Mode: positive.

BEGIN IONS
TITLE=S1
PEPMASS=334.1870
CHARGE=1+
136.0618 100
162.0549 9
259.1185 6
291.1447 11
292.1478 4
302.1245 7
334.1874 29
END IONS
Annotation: Likely formula C16H23N5O3 ([M+H]+, ion C16H24N5O3+). Confidence 0.91. Eluted at 2.9 min.
Chance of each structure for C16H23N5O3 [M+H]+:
O=C(O)CCCCCCCCCC(=O)Nc1ncnc2nc[nH]c12 (in silico) (0.22)
something else (0.78)
Peak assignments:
334.1874 = precursor
291.1447 = C14H19N4O3+ (C2H5N lost)
259.1185 = C13H15N4O2+ (C3H9NO lost)
162.0549 = C9H8NO2+ (C7H16N4O lost)
136.0618 = C5H6N5+ (C11H18O3 lost)

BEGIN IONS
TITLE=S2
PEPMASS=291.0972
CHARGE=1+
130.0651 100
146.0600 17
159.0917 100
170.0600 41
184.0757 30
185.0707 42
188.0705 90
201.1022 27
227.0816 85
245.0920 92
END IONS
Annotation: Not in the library, but it fragments like 3-hydroxypropionyl tryptophan (O=C(CCO)NC(Cc1c[nH]c2ccccc12)C(=O)O) offset by +13.9793 = +O -H2. So [M+H]+ of C14H14N2O5. The formula is firmer than the structure. Eluted at 2.9 min.
Peak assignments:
245.0920 = C13H13N2O3+ (CH2O2 lost)
227.0816 = C13H11N2O2+ (CH2O2 + H2O lost)
188.0705 = C11H10NO2+ (C3H5NO3 lost)
184.0757 = C12H10NO+ (C2H5NO4 lost)
170.0600 = C11H8NO+ (C3H7NO4 lost)
159.0917 = C10H11N2+ (C4H4O5 lost)
146.0600 = C9H8NO+ (C5H7NO4 lost)
130.0651 = C9H8N+ (C5H7NO5 lost)

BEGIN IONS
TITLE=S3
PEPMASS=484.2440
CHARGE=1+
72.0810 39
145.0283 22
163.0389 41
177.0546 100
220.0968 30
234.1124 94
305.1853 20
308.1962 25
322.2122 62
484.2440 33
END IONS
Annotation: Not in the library, but it fragments like Coumaroyl,Caffeoyl-spermidine (O=C(C=Cc1ccc(O)c(O)c1)NCCCCNCCCNC(=O)C=Cc1ccc(O)cc1) offset by +30.0106 = +CH2O. Formula C26H33N3O6, [M+H]+. The link is tentative. Eluted at 2.9 min.
Peak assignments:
484.2440 = precursor
322.2122 = C17H28N3O3+ (C9H6O3 lost)
308.1962 = C16H26N3O3+ (C10H8O3 lost)
305.1853 = C17H25N2O3+ (C9H9NO3 lost)
234.1124 = C13H16NO3+
220.0968 = C12H14NO3+
177.0546 = C10H9O3+
163.0389 = C9H7O3+

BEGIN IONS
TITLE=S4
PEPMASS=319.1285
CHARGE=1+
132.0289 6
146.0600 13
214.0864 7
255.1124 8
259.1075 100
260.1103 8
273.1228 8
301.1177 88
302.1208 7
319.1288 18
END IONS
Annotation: The ion is C16H19N2O5+. Confidence 0.99. Eluted at 2.9 min.
Peak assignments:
319.1288 = precursor
301.1177 = C16H17N2O4+ (H2O lost)
273.1228 = C15H17N2O3+ (CH2O2 lost)
259.1075 = C14H15N2O3+ (C2H4O2 lost)
255.1124 = C15H15N2O2+ (CH2O2 + H2O lost)
214.0864 = C13H12NO2+ (C3H7NO3 lost)
146.0600 = C9H8NO+ (C7H11NO4 lost)
132.0289 = C4H6NO4+ (C12H13NO lost)

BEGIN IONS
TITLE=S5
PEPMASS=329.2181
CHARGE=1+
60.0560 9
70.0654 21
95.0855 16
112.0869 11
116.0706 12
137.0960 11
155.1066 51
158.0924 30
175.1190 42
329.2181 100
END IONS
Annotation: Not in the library, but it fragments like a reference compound (CCCC=CC(=O)NC(CCCNC(=N)N)C(=O)O) offset by +58.0419 = +C3H6O. So [M+H]+ of C15H28N4O4. The scaffold is a hypothesis. Eluted at 3.0 min.
Peak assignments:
329.2181 = precursor
175.1190 = C6H15N4O2+ (C9H14O2 lost)
158.0924 = C6H12N3O2+ (C9H17NO2 lost)
155.1066 = C9H15O2+ (C6H14N4O2 lost)
137.0960 = C9H13O+ (C6H16N4O3 lost)
116.0706 = C5H10NO2+
112.0869 = C5H10N3+
70.0654 = C4H8N+

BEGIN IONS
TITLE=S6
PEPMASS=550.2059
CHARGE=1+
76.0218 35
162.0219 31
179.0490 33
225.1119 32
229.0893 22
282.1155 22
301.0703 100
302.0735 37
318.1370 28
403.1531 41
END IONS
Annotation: Likely formula C22H35N3O11S ([M+H]+, ion C22H36N3O11S+). Likely class: Carboxylic acids and derivatives. Confidence 0.97. Eluted at 3.0 min.
Peak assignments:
403.1531 = C17H27N2O7S+ (C5H9NO4 lost)
318.1370 = C14H24NO5S+
282.1155 = C14H20NO3S+
229.0893 = C11H17O3S+
225.1119 = C12H17O4+
162.0219 = C5H8NO3S+
76.0218 = C2H6NS+

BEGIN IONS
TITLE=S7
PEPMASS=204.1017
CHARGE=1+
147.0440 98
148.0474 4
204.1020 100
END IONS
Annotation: The ion is C12H14NO2+. Confidence 0.99. Eluted at 3.0 min.
Peak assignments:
204.1020 = precursor
147.0440 = C9H7O2+ (C3H7N lost)

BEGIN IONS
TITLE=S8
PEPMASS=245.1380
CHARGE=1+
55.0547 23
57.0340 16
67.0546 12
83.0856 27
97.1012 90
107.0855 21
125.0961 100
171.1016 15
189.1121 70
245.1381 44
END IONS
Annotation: The ion is C12H21O5+. Confidence 1.00. Eluted at 3.0 min.
Peak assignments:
245.1381 = precursor
189.1121 = C9H17O4+ (C3H4O lost)
171.1016 = C9H15O3+ (C3H6O2 lost)
125.0961 = C8H13O+ (C4H8O4 lost)
107.0855 = C8H11+ (C4H10O5 lost)
97.1012 = C7H13+ (C5H8O5 lost)
83.0856 = C6H11+ (C6H10O5 lost)
67.0546 = C5H7+ (C7H14O5 lost)
57.0340 = C3H5O+ (C9H16O4 lost)
55.0547 = C4H7+ (C8H14O5 lost)

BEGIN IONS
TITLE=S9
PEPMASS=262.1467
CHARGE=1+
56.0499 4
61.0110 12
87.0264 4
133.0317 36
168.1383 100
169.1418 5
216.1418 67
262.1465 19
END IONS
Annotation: Likely formula C12H23NO3S ([M+H]+, ion C12H24NO3S+). Likely class: Carboxylic acids and derivatives. Confidence 0.99. Eluted at 3.1 min.
Chance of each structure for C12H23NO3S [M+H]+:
CCCCCC(=O)CNC(CCSC)C(=O)O (in silico) (0.21)
something else (0.79)
Peak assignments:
262.1465 = precursor
216.1418 = C11H22NOS+ (CH2O2 lost)
168.1383 = C10H18NO+ (C2H6O2S lost)
133.0317 = C5H9O2S+ (C7H15NO lost)
87.0264 = C4H7S+ (C8H17NO3 lost)
61.0110 = C2H5S+
56.0499 = C3H6N+

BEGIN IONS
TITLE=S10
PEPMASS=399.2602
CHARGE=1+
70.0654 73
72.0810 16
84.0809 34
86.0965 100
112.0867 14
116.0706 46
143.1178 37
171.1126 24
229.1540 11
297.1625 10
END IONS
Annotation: Likely formula C19H34N4O5 ([M+H]+, ion C19H35N4O5+). Likely class: Polypeptides. Confidence 0.95. Eluted at 3.1 min.
Chance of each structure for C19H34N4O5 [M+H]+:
CCC(C)C(NC(=O)CN)C(=O)NC(C(=O)N1CCCC1C(=O)O)C(C)CC (in silico) (0.07)
CCC(C)C(NC(=O)CN)C(=O)NC(CC(C)C)C(=O)N1CCCC1C(=O)O (in silico) (0.06)
something else (0.87)
Peak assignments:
229.1540 = C11H21N2O3+ (C8H14N2O2 lost)
171.1126 = C8H15N2O2+
143.1178 = C7H15N2O+
116.0706 = C5H10NO2+
112.0867 = C5H10N3+
86.0965 = C5H12N+
84.0809 = C5H10N+
72.0810 = C4H10N+
70.0654 = C4H8N+

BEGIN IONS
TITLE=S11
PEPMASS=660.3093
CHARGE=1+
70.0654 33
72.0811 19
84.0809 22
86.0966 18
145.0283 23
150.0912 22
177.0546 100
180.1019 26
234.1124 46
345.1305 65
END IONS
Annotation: Likely formula C33H45N3O11 ([M+H]+, ion C33H46N3O11+). Confidence 0.94. Eluted at 3.1 min.
Peak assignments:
345.1305 = C14H21N2O8+
234.1124 = C13H16NO3+
180.1019 = C10H14NO2+
177.0546 = C10H9O3+
150.0912 = C9H12NO+
145.0283 = C9H5O2+
86.0966 = C5H12N+
84.0809 = C5H10N+
72.0811 = C4H10N+
70.0654 = C4H8N+

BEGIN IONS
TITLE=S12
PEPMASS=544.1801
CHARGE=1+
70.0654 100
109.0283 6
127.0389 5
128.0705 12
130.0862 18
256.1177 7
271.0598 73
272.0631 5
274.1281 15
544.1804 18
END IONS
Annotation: The ion is C27H30NO11+. Confidence 0.97. Eluted at 3.1 min.
Peak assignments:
544.1804 = precursor
274.1281 = C12H20NO6+
271.0598 = C15H11O5+
256.1177 = C12H18NO5+
130.0862 = C6H12NO2+
128.0705 = C6H10NO2+
127.0389 = C6H7O3+
109.0283 = C6H5O2+
70.0654 = C4H8N+

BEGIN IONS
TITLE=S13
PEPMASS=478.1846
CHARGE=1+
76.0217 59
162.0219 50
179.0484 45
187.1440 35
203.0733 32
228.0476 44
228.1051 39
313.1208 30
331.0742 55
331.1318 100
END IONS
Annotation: Likely formula C19H31N3O9S ([M+H]+, ion C19H32N3O9S+). Likely class: Carboxylic acids and derivatives. Confidence 0.91. Eluted at 3.1 min.
Chance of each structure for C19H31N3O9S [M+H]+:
CCCCCC(=O)CC(SCC(NC(=O)CCC(N)C(=O)O)C(=O)NCC(=O)O)C(=O)O (in silico) (0.06)
CCCCCC(=O)C(CC(=O)O)SCC(NC(=O)CCC(N)C(=O)O)C(=O)NCC(=O)O (in silico) (0.04)
something else (0.90)
Peak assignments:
331.1318 = C14H23N2O5S+ (C5H9NO4 lost)
331.0742 = C16H15N2O4S+ (C3H17NO5 lost)
313.1208 = C14H21N2O4S+ (C5H11NO5 lost)
228.1051 = C11H18NO2S+
228.0476 = C13H10NOS+
203.0733 = C9H15O3S+
187.1440 = C9H19N2O2+
162.0219 = C5H8NO3S+
76.0217 = C2H6NS+

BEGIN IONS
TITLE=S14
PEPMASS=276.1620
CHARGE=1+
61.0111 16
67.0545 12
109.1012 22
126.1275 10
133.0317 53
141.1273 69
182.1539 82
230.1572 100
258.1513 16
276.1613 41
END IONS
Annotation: Ion C13H26NO3S+; neutral C13H25NO3S, RDBE 2; structure open. Eluted at 3.2 min.
Peak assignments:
276.1613 = precursor
258.1513 = C13H24NO2S+ (H2O lost)
230.1572 = C12H24NOS+ (CH2O2 lost)
182.1539 = C11H20NO+ (C2H6O2S lost)
141.1273 = C9H17O+ (C4H9NO2S lost)
133.0317 = C5H9O2S+ (C8H17NO lost)
126.1275 = C8H16N+ (C5H10O3S lost)
109.1012 = C8H13+ (C5H13NO3S lost)
67.0545 = C5H7+
61.0111 = C2H5S+

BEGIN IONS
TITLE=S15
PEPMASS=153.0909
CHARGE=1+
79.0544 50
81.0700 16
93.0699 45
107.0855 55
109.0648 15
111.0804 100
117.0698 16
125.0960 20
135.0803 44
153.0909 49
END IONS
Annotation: The ion is C9H13O2+. Confidence 1.00. Eluted at 3.2 min.
Peak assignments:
153.0909 = precursor
135.0803 = C9H11O+ (H2O lost)
125.0960 = C8H13O+ (CO lost)
117.0698 = C9H9+ (2 H2O lost)
111.0804 = C7H11O+ (C2H2O lost)
109.0648 = C7H9O+ (C2H4O lost)
107.0855 = C8H11+ (CH2O2 lost)
93.0699 = C7H9+ (C2H4O2 lost)
81.0700 = C6H9+ (C3H4O2 lost)
79.0544 = C6H7+ (C3H6O2 lost)

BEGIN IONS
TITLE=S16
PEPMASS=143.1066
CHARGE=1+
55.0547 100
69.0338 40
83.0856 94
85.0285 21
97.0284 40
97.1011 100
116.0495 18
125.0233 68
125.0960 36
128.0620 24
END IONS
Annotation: Likely formula C8H14O2 ([M+H]+, ion C8H15O2+). Confidence 0.78. Eluted at 3.3 min.
Chance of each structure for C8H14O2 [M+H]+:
gamma-Octanolactone, CCCCC1CCC(=O)O1 (0.07)
CCCC1CCCC(=O)O1 (0.06)
6-ethyl-4-methyloxan-2-one, CCC1CC(C)CC(=O)O1 (0.04)
5-butan-2-yloxolan-2-one, CCC(C)C1CCC(=O)O1 (0.03)
something else (0.80)
Peak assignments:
125.0960 = C8H13O+ (H2O lost)
97.1011 = C7H13+ (CH2O2 lost)
85.0285 = C4H5O2+ (C4H10 lost)
83.0856 = C6H11+ (C2H4O2 lost)
69.0338 = C4H5O+ (C4H10O lost)
55.0547 = C4H7+ (C4H8O2 lost)

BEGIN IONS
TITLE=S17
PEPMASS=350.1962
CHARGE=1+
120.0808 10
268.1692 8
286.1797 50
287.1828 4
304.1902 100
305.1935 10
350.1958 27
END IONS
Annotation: Likely formula C19H27NO5 ([M+H]+, ion C19H28NO5+). Likely class: Carboxylic acids and derivatives. Confidence 0.91. Eluted at 3.3 min.
Peak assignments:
350.1958 = precursor
304.1902 = C18H26NO3+ (CH2O2 lost)
286.1797 = C18H24NO2+ (CH2O2 + H2O lost)
268.1692 = C18H22NO+ (CH6O4 lost)
120.0808 = C8H10N+

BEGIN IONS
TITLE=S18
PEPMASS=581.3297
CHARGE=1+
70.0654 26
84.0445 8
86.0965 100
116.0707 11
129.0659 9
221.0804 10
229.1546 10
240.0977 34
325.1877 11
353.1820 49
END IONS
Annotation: Likely formula C27H44N6O8 ([M+H]+, ion C27H45N6O8+). Likely class: Polypeptides. Confidence 0.98. Eluted at 3.4 min.
Peak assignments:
353.1820 = C16H25N4O5+
325.1877 = C15H25N4O4+
240.0977 = C10H14N3O4+
229.1546 = C11H21N2O3+
221.0804 = C12H13O4+
129.0659 = C5H9N2O2+
116.0707 = C5H10NO2+
86.0965 = C5H12N+
84.0445 = C4H6NO+
70.0654 = C4H8N+

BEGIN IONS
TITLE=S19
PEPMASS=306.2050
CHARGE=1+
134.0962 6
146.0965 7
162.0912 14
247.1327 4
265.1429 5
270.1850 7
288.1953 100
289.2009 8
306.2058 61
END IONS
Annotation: The ion is C18H28NO3+. Confidence 1.00. Eluted at 3.4 min.
Peak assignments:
306.2058 = precursor
288.1953 = C18H26NO2+ (H2O lost)
270.1850 = C18H24NO+ (2 H2O lost)
247.1327 = C15H19O3+ (C3H9N lost)
162.0912 = C10H12NO+ (C8H16O2 lost)
146.0965 = C10H12N+ (C8H16O3 lost)
134.0962 = C9H12N+ (C9H16O3 lost)

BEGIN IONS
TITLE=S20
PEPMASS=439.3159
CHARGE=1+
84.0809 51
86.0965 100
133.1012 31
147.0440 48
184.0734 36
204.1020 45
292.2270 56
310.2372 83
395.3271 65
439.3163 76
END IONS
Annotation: Ion C24H43N2O5+; neutral C24H42N2O5, RDBE 5; structure open. Eluted at 3.4 min.
Peak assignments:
439.3163 = precursor
395.3271 = C23H43N2O3+ (CO2 lost)
310.2372 = C18H32NO3+ (C6H11NO2 lost)
292.2270 = C18H30NO2+ (C6H13NO3 lost)
204.1020 = C12H14NO2+
184.0734 = C9H12O4+•
147.0440 = C9H7O2+
133.1012 = C10H13+
86.0965 = C5H12N+
84.0809 = C5H10N+

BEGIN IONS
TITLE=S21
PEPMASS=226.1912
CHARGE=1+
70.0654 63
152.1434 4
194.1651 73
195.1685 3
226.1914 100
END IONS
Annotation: Likely formula C12H23N3O ([M+H]+, ion C12H24N3O+). Confidence 0.94. Eluted at 3.4 min.
Peak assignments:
226.1914 = precursor
194.1651 = C11H20N3+ (CH4O lost)
152.1434 = C10H18N+ (C2H6N2O lost)
70.0654 = C4H8N+ (C8H16N2O lost)

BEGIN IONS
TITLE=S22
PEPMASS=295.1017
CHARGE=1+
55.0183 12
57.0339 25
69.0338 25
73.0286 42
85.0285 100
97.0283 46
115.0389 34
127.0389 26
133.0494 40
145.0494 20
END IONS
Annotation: The ion is C11H19O9+. Confidence 1.00. Eluted at 3.5 min.
Peak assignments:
145.0494 = C6H9O4+ (C5H10O5 lost)
133.0494 = C5H9O4+ (C6H10O5 lost)
127.0389 = C6H7O3+ (C5H12O6 lost)
115.0389 = C5H7O3+ (C6H12O6 lost)
97.0283 = C5H5O2+ (C6H14O7 lost)
85.0285 = C4H5O2+
73.0286 = C3H5O2+
69.0338 = C4H5O+
57.0339 = C3H5O+
55.0183 = C3H3O+

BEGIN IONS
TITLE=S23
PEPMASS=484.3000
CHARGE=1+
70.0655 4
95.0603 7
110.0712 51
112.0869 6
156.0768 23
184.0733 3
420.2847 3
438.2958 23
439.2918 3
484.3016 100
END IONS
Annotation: Likely formula C24H41N3O7 ([M+H]+, ion C24H42N3O7+). Likely class: Carboxylic acids and derivatives. Confidence 0.81. Eluted at 3.5 min.
Peak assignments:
484.3016 = precursor
438.2958 = C23H40N3O5+ (CH2O2 lost)
420.2847 = C23H38N3O4+ (CH2O2 + H2O lost)
156.0768 = C6H10N3O2+
112.0869 = C5H10N3+
110.0712 = C5H8N3+
95.0603 = C5H7N2+
70.0655 = C4H8N+

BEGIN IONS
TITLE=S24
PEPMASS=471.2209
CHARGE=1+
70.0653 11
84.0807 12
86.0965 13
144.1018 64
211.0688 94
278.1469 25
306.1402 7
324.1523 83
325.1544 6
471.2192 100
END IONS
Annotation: Likely formula C22H32N4O6 ([M+Na]+, ion C22H32N4NaO6+). Confidence 0.93. Eluted at 3.6 min.
Peak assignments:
471.2192 = precursor
324.1523 = C13H23N3NaO5+ (C9H9NO lost)
278.1469 = C12H21N3NaO3+ (C10H11NO3 lost)
211.0688 = C7H12N2NaO4+
144.1018 = C7H14NO2+
86.0965 = C5H12N+
84.0807 = C5H10N+
70.0653 = C4H8N+

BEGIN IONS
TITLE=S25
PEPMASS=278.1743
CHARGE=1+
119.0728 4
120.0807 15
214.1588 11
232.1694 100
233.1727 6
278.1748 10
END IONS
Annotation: Likely formula C16H23NO3 ([M+H]+, ion C16H24NO3+). Likely class: Carboxylic acids and derivatives. Confidence 0.99. Eluted at 3.6 min.
Chance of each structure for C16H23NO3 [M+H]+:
CCCCCC(=O)CNC(Cc1ccccc1)C(=O)O (in silico) (0.18)
something else (0.82)
Peak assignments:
278.1748 = precursor
232.1694 = C15H22NO+ (CH2O2 lost)
214.1588 = C15H20N+ (CH2O2 + H2O lost)
120.0807 = C8H10N+ (C8H14O3 lost)

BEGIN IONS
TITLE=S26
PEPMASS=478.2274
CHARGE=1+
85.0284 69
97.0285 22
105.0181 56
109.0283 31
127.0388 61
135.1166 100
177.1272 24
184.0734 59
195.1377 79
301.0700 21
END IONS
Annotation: Level 4: C21H36NO11+. Eluted at 3.7 min.
Peak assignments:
195.1377 = C12H19O2+
184.0734 = C9H12O4+•
177.1272 = C12H17O+
135.1166 = C10H15+
127.0388 = C6H7O3+
109.0283 = C6H5O2+
105.0181 = C3H5O4+
97.0285 = C5H5O2+
85.0284 = C4H5O2+

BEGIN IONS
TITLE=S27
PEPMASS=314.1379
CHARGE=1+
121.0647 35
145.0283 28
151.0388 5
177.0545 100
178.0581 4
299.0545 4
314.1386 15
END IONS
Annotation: The ion is C18H20NO4+. Likely class: Phenols. Confidence 1.00. Eluted at 3.7 min.
Peak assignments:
314.1386 = precursor
177.0545 = C10H9O3+ (C8H11NO lost)
151.0388 = C8H7O3+ (C10H13NO lost)
145.0283 = C9H5O2+ (C9H15NO2 lost)
121.0647 = C8H9O+ (C10H11NO3 lost)

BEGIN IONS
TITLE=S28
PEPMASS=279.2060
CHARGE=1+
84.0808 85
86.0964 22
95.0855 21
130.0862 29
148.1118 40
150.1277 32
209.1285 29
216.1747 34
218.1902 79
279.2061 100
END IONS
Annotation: Level 4: C16H26N2O2 | [M+H]+. Eluted at 3.7 min.
Peak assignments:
279.2061 = precursor
218.1902 = C15H24N+ (CH3NO2 lost)
216.1747 = C15H22N+ (CH5NO2 lost)
209.1285 = C11H17N2O2+ (C5H10 lost)
150.1277 = C10H16N+ (C6H11NO2 lost)
148.1118 = C10H14N+ (C6H13NO2 lost)
130.0862 = C6H12NO2+ (C10H15N lost)
95.0855 = C7H11+ (C9H16N2O2 lost)
86.0964 = C5H12N+ (C11H15NO2 lost)
84.0808 = C5H10N+ (C11H17NO2 lost)

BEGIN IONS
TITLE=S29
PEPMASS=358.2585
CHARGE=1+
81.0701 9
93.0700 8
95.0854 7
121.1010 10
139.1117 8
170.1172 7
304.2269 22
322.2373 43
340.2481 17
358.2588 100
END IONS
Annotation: Likely formula C19H35NO5 ([M+H]+, ion C19H36NO5+). Confidence 0.74. Eluted at 3.8 min.
Peak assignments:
358.2588 = precursor
340.2481 = C19H34NO4+ (H2O lost)
322.2373 = C19H32NO3+ (2 H2O lost)
304.2269 = C19H30NO2+ (3 H2O lost)
170.1172 = C9H16NO2+ (C10H20O3 lost)
139.1117 = C9H15O+
121.1010 = C9H13+
95.0854 = C7H11+
93.0700 = C7H9+
81.0701 = C6H9+

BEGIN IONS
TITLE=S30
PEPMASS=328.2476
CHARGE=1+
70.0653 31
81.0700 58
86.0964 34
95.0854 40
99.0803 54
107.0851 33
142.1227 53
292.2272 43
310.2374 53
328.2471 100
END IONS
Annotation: The ion is C18H34NO4+. Confidence 0.99. Eluted at 3.8 min.
Peak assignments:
328.2471 = precursor
310.2374 = C18H32NO3+ (H2O lost)
292.2272 = C18H30NO2+ (2 H2O lost)
142.1227 = C8H16NO+ (C10H18O3 lost)
107.0851 = C8H11+
99.0803 = C6H11O+
95.0854 = C7H11+
86.0964 = C5H12N+
81.0700 = C6H9+
70.0653 = C4H8N+

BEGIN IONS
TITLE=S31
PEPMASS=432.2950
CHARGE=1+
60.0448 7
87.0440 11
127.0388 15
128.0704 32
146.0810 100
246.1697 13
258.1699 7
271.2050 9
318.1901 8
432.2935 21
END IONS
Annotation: Best ion formula, uncertain: C22H42NO7+. Confidence 0.66. Eluted at 3.8 min.
Peak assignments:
432.2935 = precursor
318.1901 = C15H28NO6+ (C7H14O lost)
271.2050 = C19H27O+ (C3H15NO6 lost)
258.1699 = C13H24NO4+ (C9H18O3 lost)
246.1697 = C12H24NO4+ (C10H18O3 lost)
146.0810 = C6H12NO3+
128.0704 = C6H10NO2+
127.0388 = C6H7O3+
87.0440 = C4H7O2+
60.0448 = C2H6NO+

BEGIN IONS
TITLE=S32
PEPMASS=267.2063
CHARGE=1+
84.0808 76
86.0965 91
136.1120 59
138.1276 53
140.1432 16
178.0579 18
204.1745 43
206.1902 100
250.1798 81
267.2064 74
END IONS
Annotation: The ion is C15H27N2O2+. Confidence 0.94. Eluted at 3.8 min.
Peak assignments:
267.2064 = precursor
250.1798 = C15H24NO2+ (NH3 lost)
206.1902 = C14H24N+ (CH3NO2 lost)
204.1745 = C14H22N+ (CH5NO2 lost)
140.1432 = C9H18N+ (C6H9NO2 lost)
138.1276 = C9H16N+ (C6H11NO2 lost)
136.1120 = C9H14N+ (C6H13NO2 lost)
86.0965 = C5H12N+ (C10H15NO2 lost)
84.0808 = C5H10N+ (C10H17NO2 lost)

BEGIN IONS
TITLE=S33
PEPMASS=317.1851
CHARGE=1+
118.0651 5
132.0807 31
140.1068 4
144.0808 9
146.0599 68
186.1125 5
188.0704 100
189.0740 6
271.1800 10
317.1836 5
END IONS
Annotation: Likely formula C18H24N2O3 ([M+H]+, ion C18H25N2O3+). Confidence 1.00. Eluted at 3.8 min.
Peak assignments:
317.1836 = precursor
271.1800 = C17H23N2O+ (CH2O2 lost)
188.0704 = C11H10NO2+ (C7H15NO lost)
186.1125 = C9H16NO3+ (C9H9N lost)
146.0599 = C9H8NO+ (C9H17NO2 lost)
144.0808 = C10H10N+ (C8H15NO3 lost)
140.1068 = C8H14NO+ (C10H11NO2 lost)
132.0807 = C9H10N+ (C9H15NO3 lost)
118.0651 = C8H8N+ (C10H17NO3 lost)

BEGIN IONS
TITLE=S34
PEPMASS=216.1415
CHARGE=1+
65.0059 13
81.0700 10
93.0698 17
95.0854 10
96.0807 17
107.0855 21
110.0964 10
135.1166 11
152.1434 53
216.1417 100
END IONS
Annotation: Likely formula C11H21NOS ([M+H]+, ion C11H22NOS+). Confidence 0.94. Eluted at 3.9 min.
Peak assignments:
216.1417 = precursor
152.1434 = C10H18N+ (CH4OS lost)
135.1166 = C10H15+ (CH7NOS lost)
110.0964 = C7H12N+ (C4H10OS lost)
107.0855 = C8H11+ (C3H11NOS lost)
96.0807 = C6H10N+ (C5H12OS lost)
95.0854 = C7H11+ (C4H11NOS lost)
93.0698 = C7H9+ (C4H13NOS lost)
81.0700 = C6H9+ (C5H13NOS lost)
65.0059 = CH5OS+ (C10H17N lost)

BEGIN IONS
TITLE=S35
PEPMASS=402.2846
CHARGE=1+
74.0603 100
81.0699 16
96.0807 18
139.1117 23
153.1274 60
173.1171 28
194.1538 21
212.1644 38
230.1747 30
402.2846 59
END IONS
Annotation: Best ion formula, uncertain: C21H40NO6+. Confidence 0.70. Eluted at 3.9 min.
Peak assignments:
402.2846 = precursor
230.1747 = C12H24NO3+ (C9H16O3 lost)
212.1644 = C12H22NO2+ (C9H18O4 lost)
194.1538 = C12H20NO+
173.1171 = C9H17O3+
153.1274 = C10H17O+
139.1117 = C9H15O+
96.0807 = C6H10N+
81.0699 = C6H9+
74.0603 = C3H8NO+

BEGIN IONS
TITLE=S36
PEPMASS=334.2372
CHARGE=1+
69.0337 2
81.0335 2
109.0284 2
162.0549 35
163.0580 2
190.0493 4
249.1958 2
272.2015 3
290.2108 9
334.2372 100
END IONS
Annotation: The ion is C20H32NO3+. Confidence 0.99. Eluted at 3.9 min.
Peak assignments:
334.2372 = precursor
290.2108 = C18H28NO2+ (C2H4O lost)
272.2015 = C18H26NO+ (C2H6O2 lost)
162.0549 = C9H8NO2+ (C11H24O lost)
109.0284 = C6H5O2+
81.0335 = C5H5O+
69.0337 = C4H5O+

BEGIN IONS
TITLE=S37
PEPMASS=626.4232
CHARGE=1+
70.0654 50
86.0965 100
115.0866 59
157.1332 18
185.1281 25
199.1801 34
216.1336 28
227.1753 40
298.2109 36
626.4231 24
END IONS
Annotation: Likely formula C30H55N7O7 ([M+H]+, ion C30H56N7O7+). Likely class: Carboxylic acids and derivatives. Confidence 0.97. Eluted at 3.9 min.
Peak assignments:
626.4231 = precursor
298.2109 = C13H26N6O2+•
227.1753 = C12H23N2O2+
216.1336 = C9H18N3O3+
199.1801 = C11H23N2O+
185.1281 = C9H17N2O2+
157.1332 = C8H17N2O+
115.0866 = C5H11N2O+
86.0965 = C5H12N+
70.0654 = C4H8N+

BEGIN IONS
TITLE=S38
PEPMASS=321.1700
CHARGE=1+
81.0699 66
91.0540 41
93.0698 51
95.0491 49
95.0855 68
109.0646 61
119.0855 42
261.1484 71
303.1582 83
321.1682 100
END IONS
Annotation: The ion is C18H25O5+. Confidence 0.99. Eluted at 3.9 min.
Peak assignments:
321.1682 = precursor
303.1582 = C18H23O4+ (H2O lost)
261.1484 = C16H21O3+ (C2H4O2 lost)
119.0855 = C9H11+
109.0646 = C7H9O+
95.0855 = C7H11+
95.0491 = C6H7O+
93.0698 = C7H9+
91.0540 = C7H7+
81.0699 = C6H9+

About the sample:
Source given for the study: C57BL/6N
Acquired on: Q Exactive
Sample metadata: method: C18 reverse phase, positive mode, Q Exactive; extract: methanol-water (1:1); material: control food; time: post stress; latitude and longitude as deposited: 42.06 N, 87.67 W
Study: ONR Primary - Stool
Repository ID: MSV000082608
